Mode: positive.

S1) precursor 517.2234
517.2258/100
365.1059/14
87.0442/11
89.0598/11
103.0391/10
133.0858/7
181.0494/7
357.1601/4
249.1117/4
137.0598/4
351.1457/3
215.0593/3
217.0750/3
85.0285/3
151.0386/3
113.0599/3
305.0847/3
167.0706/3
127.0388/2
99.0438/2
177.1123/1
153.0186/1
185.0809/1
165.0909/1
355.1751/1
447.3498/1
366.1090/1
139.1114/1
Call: C22H38NaO12+; most likely C22H38O12 as [M+Na]+. No structure assigned. Eluted at 123 s.
Peak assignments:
m/z 85.0285 C4H5O2+
m/z 87.0442 C4H7O2+
m/z 89.0598 C4H9O2+
m/z 99.0438 C5H7O2+
m/z 103.0391 C4H7O3+
m/z 113.0599 C6H9O2+
m/z 127.0388 C6H7O3+
m/z 133.0858 C6H13O3+
m/z 137.0598 C8H9O2+
m/z 139.1114 C9H15O+
m/z 151.0386 C8H7O3+
m/z 153.0186 C7H5O4+
m/z 165.0909 C10H13O2+
m/z 167.0706 C9H11O3+
m/z 177.1123 C8H17O4+
m/z 181.0494 C9H9O4+
m/z 185.0809 C9H13O4+
m/z 249.1117 C14H17O4+
m/z 305.0847 C10H18NaO9+
m/z 355.1751 C18H27O7+ loss of C4H11NaO5
m/z 365.1059 C12H22NaO11+ loss of C10H16O
m/z 517.2258 C22H38NaO12+ precursor

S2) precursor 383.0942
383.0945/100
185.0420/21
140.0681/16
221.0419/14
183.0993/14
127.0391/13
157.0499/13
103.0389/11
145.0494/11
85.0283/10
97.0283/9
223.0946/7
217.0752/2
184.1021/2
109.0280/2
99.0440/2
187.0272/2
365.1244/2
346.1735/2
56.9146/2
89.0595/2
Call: C15H20NaO10+; most likely C15H20O10 as [M+Na]+. No structure assigned. Eluted at 62 s.
Candidates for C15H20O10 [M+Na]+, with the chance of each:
Glucosyringic acid, COc1cc(C(=O)O)cc(OC)c1OC1OC(CO)C(O)C(O)C1O (0.06)
Benzoic acid + 1O, 2MeO, O-Hex, COc1cc(C(=O)OC2OC(CO)C(O)C(O)C2O)cc(OC)c1O (0.04)
not listed (0.90)
Peak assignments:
m/z 85.0283 C4H5O2+
m/z 89.0595 C4H9O2+
m/z 97.0283 C5H5O2+
m/z 99.0440 C5H7O2+
m/z 103.0389 C4H7O3+
m/z 109.0280 C6H5O2+
m/z 127.0391 C6H7O3+
m/z 145.0494 C6H9O4+
m/z 157.0499 C7H9O4+
m/z 183.0993 C8H16NaO3+ loss of C7H4O7
m/z 185.0420 C6H10NaO5+ loss of C9H10O5
m/z 221.0419 C9H10NaO5+ loss of C6H10O5
m/z 223.0946 C10H16NaO4+ loss of C5H4O6
m/z 383.0945 C15H20NaO10+ precursor

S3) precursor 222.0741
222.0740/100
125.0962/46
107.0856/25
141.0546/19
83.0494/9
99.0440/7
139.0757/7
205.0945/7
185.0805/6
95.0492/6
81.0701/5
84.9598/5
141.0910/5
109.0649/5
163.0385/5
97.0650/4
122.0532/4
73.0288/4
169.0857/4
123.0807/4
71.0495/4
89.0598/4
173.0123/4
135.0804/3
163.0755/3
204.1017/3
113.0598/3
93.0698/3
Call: Composition C9H13NNaO4+; not identified further. Another ion of the same compound would help confirm this. Eluted at 32 s.
Peak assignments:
m/z 71.0495 C4H7O+ loss of C5H6NNaO3
m/z 73.0288 C3H5O2+ loss of C6H8NNaO2
m/z 81.0701 C6H9+ loss of C3H4NNaO4
m/z 83.0494 C5H7O+ loss of C4H6NNaO3
m/z 89.0598 C4H9O2+ loss of C5H4NNaO2
m/z 93.0698 C7H9+ loss of C2H4NNaO4
m/z 95.0492 C6H7O+ loss of C3H6NNaO3
m/z 97.0650 C6H9O+ loss of C3H4NNaO3
m/z 99.0440 C5H7O2+ loss of C4H6NNaO2
m/z 107.0856 C8H11+ loss of CH2NNaO4
m/z 109.0649 C7H9O+ loss of C2H4NNaO3
m/z 113.0598 C6H9O2+ loss of C3H4NNaO2
m/z 125.0962 C8H13O+ loss of CNNaO3
m/z 135.0804 C9H11O+ loss of H2NNaO3
m/z 139.0757 C8H11O2+ loss of CH2NNaO2
m/z 141.0546 C7H9O3+ loss of C2H4NNaO
m/z 141.0910 C8H13O2+ loss of CNNaO2
m/z 163.0385 C9H7O3+ loss of H6NNaO
m/z 169.0857 C9H13O3+ loss of NNaO
m/z 185.0805 C9H13O4+ loss of NNa
m/z 222.0740 C9H13NNaO4+ precursor

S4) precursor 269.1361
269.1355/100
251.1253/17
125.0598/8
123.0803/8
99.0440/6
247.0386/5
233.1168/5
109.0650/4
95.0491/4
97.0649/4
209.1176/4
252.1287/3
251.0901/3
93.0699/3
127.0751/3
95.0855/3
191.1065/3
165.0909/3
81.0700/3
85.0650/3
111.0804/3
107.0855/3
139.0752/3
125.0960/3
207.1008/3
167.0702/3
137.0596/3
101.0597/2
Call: Composition C12H22NaO5+; not identified further. Another ion of the same compound would help confirm this. Eluted at 97 s.
Peak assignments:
m/z 81.0700 C6H9+ loss of C6H13NaO5
m/z 85.0650 C5H9O+ loss of C7H13NaO4
m/z 93.0699 C7H9+ loss of C5H13NaO5
m/z 95.0491 C6H7O+ loss of C6H15NaO4
m/z 95.0855 C7H11+ loss of C5H11NaO5
m/z 97.0649 C6H9O+ loss of C6H13NaO4
m/z 99.0440 C5H7O2+ loss of C7H15NaO3
m/z 101.0597 C5H9O2+ loss of C7H13NaO3
m/z 107.0855 C8H11+ loss of C4H11NaO5
m/z 109.0650 C7H9O+ loss of C5H13NaO4
m/z 111.0804 C7H11O+ loss of C5H11NaO4
m/z 125.0598 C7H9O2+ loss of C5H13NaO3
m/z 125.0960 C8H13O+ loss of C4H9NaO4
m/z 127.0751 C7H11O2+ loss of C5H11NaO3
m/z 137.0596 C8H9O2+ loss of C4H13NaO3
m/z 139.0752 C8H11O2+ loss of C4H11NaO3
m/z 165.0909 C10H13O2+ loss of C2H9NaO3
m/z 167.0702 C9H11O3+ loss of C3H11NaO2
m/z 191.1065 C12H15O2+ loss of H7NaO3
m/z 209.1176 C12H17O3+ loss of H5NaO2
m/z 251.1253 C12H20NaO4+ loss of H2O
m/z 269.1355 C12H22NaO5+ precursor

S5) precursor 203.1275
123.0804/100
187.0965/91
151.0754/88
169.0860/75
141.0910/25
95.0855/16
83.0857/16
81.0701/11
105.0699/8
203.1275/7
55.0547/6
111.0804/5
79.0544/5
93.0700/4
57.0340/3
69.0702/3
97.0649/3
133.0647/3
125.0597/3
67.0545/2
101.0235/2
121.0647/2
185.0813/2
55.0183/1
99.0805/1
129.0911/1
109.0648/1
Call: Composition C10H19O4+; not identified further. Eluted at 103 s.
Peak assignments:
m/z 55.0547 C4H7+ loss of C6H12O4
m/z 79.0544 C6H7+ loss of C4H12O4
m/z 81.0701 C6H9+ loss of C4H10O4
m/z 83.0857 C6H11+ loss of C4H8O4
m/z 93.0700 C7H9+ loss of C3H10O4
m/z 95.0855 C7H11+ loss of C3H8O4
m/z 105.0699 C8H9+ loss of C2H10O4
m/z 111.0804 C7H11O+ loss of C3H8O3
m/z 141.0910 C8H13O2+ loss of C2H6O2
m/z 151.0754 C9H11O2+ loss of CH8O2
m/z 169.0860 C9H13O3+ loss of CH6O
m/z 187.0965 C9H15O4+ loss of CH4
m/z 203.1275 C10H19O4+ precursor

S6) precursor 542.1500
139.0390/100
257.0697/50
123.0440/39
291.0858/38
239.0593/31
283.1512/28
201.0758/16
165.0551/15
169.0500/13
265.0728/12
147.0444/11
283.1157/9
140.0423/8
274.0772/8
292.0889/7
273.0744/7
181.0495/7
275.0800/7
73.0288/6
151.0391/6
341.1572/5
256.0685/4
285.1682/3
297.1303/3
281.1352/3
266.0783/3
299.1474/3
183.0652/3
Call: C23H28NO14+; most likely C23H24O14 as [M+NH4]+. No structure assigned. Likely class: Flavonoids. Eluted at 91 s.
Peak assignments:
m/z 73.0288 C3H5O2+
m/z 123.0440 C7H7O2+
m/z 139.0390 C7H7O3+
m/z 147.0444 C9H7O2+
m/z 151.0391 C8H7O3+
m/z 165.0551 C9H9O3+
m/z 169.0500 C8H9O4+
m/z 181.0495 C9H9O4+
m/z 201.0758 C9H13O5+
m/z 265.0728 C16H11NO3+•
m/z 274.0772 C7H16NO10+
m/z 291.0858 C15H15O6+

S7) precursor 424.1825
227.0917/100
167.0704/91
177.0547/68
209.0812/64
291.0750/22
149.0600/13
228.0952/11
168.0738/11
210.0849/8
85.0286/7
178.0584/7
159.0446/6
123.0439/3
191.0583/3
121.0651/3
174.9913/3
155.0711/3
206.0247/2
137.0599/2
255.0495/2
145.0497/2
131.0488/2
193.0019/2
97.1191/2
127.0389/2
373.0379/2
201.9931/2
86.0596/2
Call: Composition C17H30NO11+; not identified further. Eluted at 24 s.
Peak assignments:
m/z 85.0286 C4H5O2+
m/z 149.0600 C9H9O2+
m/z 159.0446 C10H7O2+
m/z 167.0704 C9H11O3+
m/z 177.0547 C10H9O3+
m/z 209.0812 C11H13O4+
m/z 227.0917 C11H15O5+ loss of C6H15NO6
m/z 291.0750 C14H13NO6+•

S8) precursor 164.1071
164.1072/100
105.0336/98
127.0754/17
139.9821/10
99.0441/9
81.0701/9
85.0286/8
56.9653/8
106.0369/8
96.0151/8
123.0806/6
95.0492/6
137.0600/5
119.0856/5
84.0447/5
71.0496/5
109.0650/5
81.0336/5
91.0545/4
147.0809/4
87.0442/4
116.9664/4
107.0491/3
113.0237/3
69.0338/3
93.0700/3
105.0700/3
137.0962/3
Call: Composition C10H14NO+; not identified further. Eluted at 29 s.
Peak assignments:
m/z 71.0496 C4H7O+ loss of C6H7N
m/z 81.0336 C5H5O+ loss of C5H9N
m/z 81.0701 C6H9+ loss of C4H5NO
m/z 84.0447 C4H6NO+ loss of C6H8
m/z 95.0492 C6H7O+ loss of C4H7N
m/z 105.0336 C7H5O+ loss of C3H9N
m/z 109.0650 C7H9O+ loss of C3H5N
m/z 119.0856 C9H11+ loss of CH3NO
m/z 164.1072 C10H14NO+ precursor

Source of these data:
Organism: Homo sapiens
MS platform: Q Exactive
This injection: extract: ethanol-water (9:1); method: C18 reverse phase, positive ESI, Q Exactive; material: arm skin swab; time: day 5
